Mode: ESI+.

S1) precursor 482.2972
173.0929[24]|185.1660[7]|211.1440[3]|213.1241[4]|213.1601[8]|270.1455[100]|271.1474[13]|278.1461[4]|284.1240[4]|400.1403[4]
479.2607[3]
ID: C23H40N5O6+; most likely C23H39N5O6 as [M+H]+. No structure assigned. Class: Polypeptides. Retention time: 175 s.
Peaks: 173.0929: C7H13N2O3+ | 185.1660: C10H21N2O+ | 213.1601: C11H21N2O2+ | 270.1455: C12H20N3O4+

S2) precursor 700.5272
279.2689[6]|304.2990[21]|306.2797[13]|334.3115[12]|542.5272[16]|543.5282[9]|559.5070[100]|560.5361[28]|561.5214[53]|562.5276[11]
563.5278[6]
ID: C39H75NO7P+; most likely C39H74NO7P as [M+H]+. No structure assigned. Class: Glycerophospholipids. Retention time: 1140 s.
Peaks: 279.2689: C19H35O+ | 304.2990: C21H38N+ | 306.2797: C20H36NO+ | 334.3115: C22H40NO+ | 542.5272: C37H68NO+ | 559.5070: C37H67O3+ | 560.5361: C37H70NO2+ | 561.5214: C37H69O3+

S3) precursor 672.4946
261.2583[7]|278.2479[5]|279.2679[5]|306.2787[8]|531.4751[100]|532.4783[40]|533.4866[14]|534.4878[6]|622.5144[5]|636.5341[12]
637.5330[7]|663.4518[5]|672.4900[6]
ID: Ion formula C37H71NO7P+; adduct and structure open. Class: Glycerophospholipids. Retention time: 1186 s.
Peaks: 261.2583: C19H33+ | 278.2479: C18H32NO+ | 279.2679: C19H35O+ | 306.2787: C20H36NO+ | 531.4751: C35H63O3+ | 672.4900: precursor

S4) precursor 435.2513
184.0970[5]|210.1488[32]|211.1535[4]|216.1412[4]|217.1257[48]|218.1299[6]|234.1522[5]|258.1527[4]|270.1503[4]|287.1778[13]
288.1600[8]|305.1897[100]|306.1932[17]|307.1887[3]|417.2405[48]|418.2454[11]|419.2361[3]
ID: C20H39N2O6S+; most likely C20H38N2O6S as [M+H]+. No structure assigned. Retention time: 476 s.
Peaks: 184.0970: C9H14NO3+ | 210.1488: C12H20NO2+ | 216.1412: C11H22NOS+ | 217.1257: C11H21O2S+ | 234.1522: C11H24NO2S+ | 287.1778: C14H27N2O2S+ | 288.1600: C17H22NO3+ | 305.1897: C14H29N2O3S+ | 417.2405: C20H37N2O5S+

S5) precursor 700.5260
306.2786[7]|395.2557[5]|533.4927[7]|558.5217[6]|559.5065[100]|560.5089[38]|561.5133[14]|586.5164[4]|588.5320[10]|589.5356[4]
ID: Ion formula C39H75NO7P+; adduct and structure open. Class: Glycerophospholipids. Retention time: 1002 s.
Peaks: 306.2786: C20H36NO+ | 395.2557: C19H40O6P+ | 533.4927: C35H65O3+ | 559.5065: C37H67O3+

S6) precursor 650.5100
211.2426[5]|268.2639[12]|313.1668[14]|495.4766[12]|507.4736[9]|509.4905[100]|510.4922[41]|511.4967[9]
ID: C35H73NO7P+; most likely C35H72NO7P as [M+H]+. No structure assigned. Class: Glycerophospholipids. Retention time: 1009 s.
Peaks: 211.2426: C15H31+ | 268.2639: C17H34NO+ | 495.4766: C32H63O3+ | 507.4736: C33H63O3+ | 509.4905: C33H65O3+

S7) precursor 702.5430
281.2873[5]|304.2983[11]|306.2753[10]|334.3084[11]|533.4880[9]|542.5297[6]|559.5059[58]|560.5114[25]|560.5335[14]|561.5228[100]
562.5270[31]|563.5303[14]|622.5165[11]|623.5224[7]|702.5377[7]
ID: C39H77NO7P+; most likely C39H76NO7P as [M+H]+. No structure assigned. Class: Glycerophospholipids. Retention time: 1154 s.
Peaks: 304.2983: C21H38N+ | 334.3084: C22H40NO+ | 542.5297: C37H68NO+ | 559.5059: C37H67O3+ | 561.5228: C37H69O3+ | 622.5165: C34H73NO6P+ | 702.5377: precursor

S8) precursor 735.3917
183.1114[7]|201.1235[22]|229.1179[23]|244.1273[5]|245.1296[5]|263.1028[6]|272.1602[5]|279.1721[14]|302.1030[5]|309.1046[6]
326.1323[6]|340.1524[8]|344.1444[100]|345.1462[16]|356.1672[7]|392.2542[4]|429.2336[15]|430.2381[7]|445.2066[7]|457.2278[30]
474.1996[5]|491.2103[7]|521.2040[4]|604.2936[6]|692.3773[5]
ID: C35H55N6O11+; most likely C35H54N6O11 as [M+H]+. No structure assigned. Retention time: 416 s.
Peaks: 201.1235: C9H17N2O3+ | 245.1296: C14H17N2O2+ | 272.1602: C12H22N3O4+ | 309.1046: C9H17N4O8+ | 356.1672: C12H26N3O9+ | 392.2542: C21H34N3O4+ | 521.2040: C26H33O11+ | 604.2936: C29H42N5O9+

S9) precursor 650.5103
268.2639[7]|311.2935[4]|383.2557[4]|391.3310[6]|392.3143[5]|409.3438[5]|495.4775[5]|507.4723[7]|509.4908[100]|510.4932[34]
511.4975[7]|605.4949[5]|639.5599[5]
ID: Ion formula C35H73NO7P+; adduct and structure open. Class: Glycerophospholipids. Retention time: 1085 s.
Peaks: 268.2639: C17H34NO+ | 311.2935: C20H39O2+ | 383.2557: C18H40O6P+ | 391.3310: C22H48O3P+ | 409.3438: C22H50O4P+ | 495.4775: C32H63O3+ | 509.4908: C33H65O3+

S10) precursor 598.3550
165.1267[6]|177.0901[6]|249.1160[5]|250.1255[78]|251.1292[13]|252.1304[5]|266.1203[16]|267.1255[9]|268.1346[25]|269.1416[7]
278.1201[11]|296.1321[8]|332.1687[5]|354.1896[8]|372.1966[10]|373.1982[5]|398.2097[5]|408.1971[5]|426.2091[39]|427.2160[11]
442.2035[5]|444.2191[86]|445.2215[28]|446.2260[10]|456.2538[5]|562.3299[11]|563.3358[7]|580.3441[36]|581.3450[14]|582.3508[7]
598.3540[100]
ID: Ion formula C35H52NO5S+; adduct and structure open. Class: Azoles. Retention time: 875 s.
Peaks: 165.1267: C11H17O+ | 177.0901: C11H13O2+ | 249.1160: C11H21O4S+ | 250.1255: C14H20NOS+ | 266.1203: C14H20NO2S+ | 267.1255: C11H23O5S+ | 269.1416: C11H25O5S+ | 278.1201: C15H20NO2S+ | 296.1321: C15H22NO3S+ | 332.1687: C19H26NO2S+ | 354.1896: C22H28NOS+ | 373.1982: C22H29O5+ | 408.1971: C25H30NO2S+ | 426.2091: C25H32NO3S+ | 427.2160: C25H33NO3S+• | 442.2035: C25H32NO4S+ | 444.2191: C25H34NO4S+ | 456.2538: C27H38NO3S+ | 580.3441: C35H50NO4S+ | 598.3540: precursor

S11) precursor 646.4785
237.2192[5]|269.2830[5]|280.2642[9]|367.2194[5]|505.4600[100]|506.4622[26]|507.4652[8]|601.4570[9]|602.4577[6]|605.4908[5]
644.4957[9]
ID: Ion formula C35H69NO7P+; adduct and structure open. Class: Glycerophospholipids. Retention time: 1167 s.
Peaks: 269.2830: C18H37O+ | 280.2642: C18H34NO+ | 505.4600: C33H61O3+ | 601.4570: C34H66O6P+ | 602.4577: C33H65NO6P+

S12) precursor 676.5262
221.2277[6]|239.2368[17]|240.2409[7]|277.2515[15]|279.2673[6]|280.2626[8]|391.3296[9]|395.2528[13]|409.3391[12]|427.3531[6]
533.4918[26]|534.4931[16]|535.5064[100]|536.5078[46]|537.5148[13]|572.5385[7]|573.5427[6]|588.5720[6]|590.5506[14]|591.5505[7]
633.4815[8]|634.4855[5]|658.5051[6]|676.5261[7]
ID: Ion formula C37H75NO7P+; adduct and structure open. Class: Glycerophospholipids. Retention time: 1125 s.
Peaks: 221.2277: C16H29+ | 239.2368: C16H31O+ | 277.2515: C19H33O+ | 279.2673: C19H35O+ | 280.2626: C18H34NO+ | 395.2528: C19H40O6P+ | 533.4918: C35H65O3+ | 535.5064: C35H67O3+ | 633.4815: C35H70O7P+ | 676.5261: precursor

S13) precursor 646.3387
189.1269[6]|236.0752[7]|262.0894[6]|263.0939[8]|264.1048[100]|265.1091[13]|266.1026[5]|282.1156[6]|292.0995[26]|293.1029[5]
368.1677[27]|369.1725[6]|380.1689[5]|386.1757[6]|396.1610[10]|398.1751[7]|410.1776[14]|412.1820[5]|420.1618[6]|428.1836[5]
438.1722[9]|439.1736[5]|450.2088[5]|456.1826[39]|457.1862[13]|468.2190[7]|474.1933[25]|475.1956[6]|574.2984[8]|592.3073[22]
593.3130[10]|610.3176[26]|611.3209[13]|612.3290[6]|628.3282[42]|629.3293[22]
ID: C35H52NO8S+; most likely C35H51NO8S as [M+H]+. No structure assigned. Class: Azoles. Retention time: 611 s.
Peaks: 189.1269: C13H17O+ | 262.0894: C14H16NO2S+ | 263.0939: C11H19O5S+ | 264.1048: C14H18NO2S+ | 266.1026: C13H16NO5+ | 282.1156: C14H20NO3S+ | 292.0995: C15H18NO3S+ | 396.1610: C23H26NO3S+ | 439.1736: C25H27O7+ | 450.2088: C23H32NO8+ | 456.1826: C25H30NO5S+ | 468.2190: C27H34NO4S+ | 474.1933: C25H32NO6S+ | 574.2984: C35H44NO4S+ | 592.3073: C35H46NO5S+ | 610.3176: C35H48NO6S+ | 628.3282: C35H50NO7S+

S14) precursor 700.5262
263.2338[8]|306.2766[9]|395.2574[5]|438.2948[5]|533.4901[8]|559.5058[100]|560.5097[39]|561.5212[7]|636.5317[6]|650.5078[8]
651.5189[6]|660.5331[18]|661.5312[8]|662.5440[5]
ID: C39H75NO7P+; most likely C39H74NO7P as [M+H]+. No structure assigned. Class: Glycerophospholipids. Retention time: 1030 s.
Peaks: 395.2574: C19H40O6P+ | 438.2948: C21H45NO6P+ | 533.4901: C35H65O3+ | 559.5058: C37H67O3+ | 561.5212: C37H69O3+ | 650.5078: C35H73NO7P+

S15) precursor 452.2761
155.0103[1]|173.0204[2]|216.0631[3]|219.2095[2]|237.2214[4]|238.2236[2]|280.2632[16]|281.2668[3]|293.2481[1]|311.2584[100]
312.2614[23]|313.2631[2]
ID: Fragments are those of a lysophosphatidylethanolamine. Mass fits LPE 16:1, C21H42NO7P, as [M+H]+. Retention time: 709 s.
Peaks: 237.2214: C16H29O+ | 280.2632: C18H34NO+ | 311.2584: C19H35O3+

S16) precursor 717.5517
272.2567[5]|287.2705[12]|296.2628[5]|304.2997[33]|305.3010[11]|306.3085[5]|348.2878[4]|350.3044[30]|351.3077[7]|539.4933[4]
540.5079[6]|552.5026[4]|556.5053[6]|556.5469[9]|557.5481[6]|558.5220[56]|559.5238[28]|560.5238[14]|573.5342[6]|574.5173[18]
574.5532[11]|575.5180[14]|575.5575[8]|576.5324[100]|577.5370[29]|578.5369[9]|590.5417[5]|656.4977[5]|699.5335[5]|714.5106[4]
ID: C39H78N2O7P+; most likely C39H77N2O7P as [M+H]+. No structure assigned. Class: Organic phosphoric acids and derivatives. Retention time: 1032 s.
Peaks: 272.2567: C16H34NO2+ | 287.2705: C16H35N2O2+ | 304.2997: C21H38N+ | 350.3044: C22H40NO2+ | 556.5469: C38H70NO+ | 557.5481: C35H73O4+ | 558.5220: C37H68NO2+ | 574.5173: C37H68NO3+ | 574.5532: C38H72NO2+ | 576.5324: C37H70NO3+ | 656.4977: C37H71NO6P+

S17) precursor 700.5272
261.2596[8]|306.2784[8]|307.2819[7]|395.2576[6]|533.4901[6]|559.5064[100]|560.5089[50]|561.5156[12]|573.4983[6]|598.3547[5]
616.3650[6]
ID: Ion formula C39H75NO7P+; adduct and structure open. Class: Glycerophospholipids. Retention time: 874 s.
Peaks: 306.2784: C20H36NO+ | 533.4901: C35H65O3+ | 559.5064: C37H67O3+ | 573.4983: C34H70O4P+

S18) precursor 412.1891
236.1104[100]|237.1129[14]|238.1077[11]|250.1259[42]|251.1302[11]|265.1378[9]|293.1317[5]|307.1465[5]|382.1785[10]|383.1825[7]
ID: Lipothiazole D, CC(C)CCCCCc1nc(C=CC(=O)NCC(=O)NC(CO)C(=O)O)cs1 or a close isomer (C19H29N3O5S, [M+H]+). Class: Carboxylic acids and derivatives. Retention time: 590 s.
Peaks: 236.1104: C13H18NOS+ | 238.1077: C12H16NO4+ | 250.1259: C14H20NOS+ | 265.1378: C14H21N2OS+ | 293.1317: C15H21N2O2S+ | 307.1465: C16H23N2O2S+ | 382.1785: C18H28N3O4S+
Structure candidates for C19H29N3O5S [M+H]+, most likely first: 0.99 Lipothiazole D, CC(C)CCCCCc1nc(C=CC(=O)NCC(=O)NC(CO)C(=O)O)cs1 | 0.01 not listed

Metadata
Organism: Sorangium cellulosum
Acquired on: maXis 4G
Medium: H medium
Method: auto-MS2
Strain: So ceGT47
Extract: culture extract
Title: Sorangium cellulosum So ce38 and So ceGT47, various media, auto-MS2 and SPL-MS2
Keywords: myxobacteria, Sorangium cellulosum, SPL-MS2
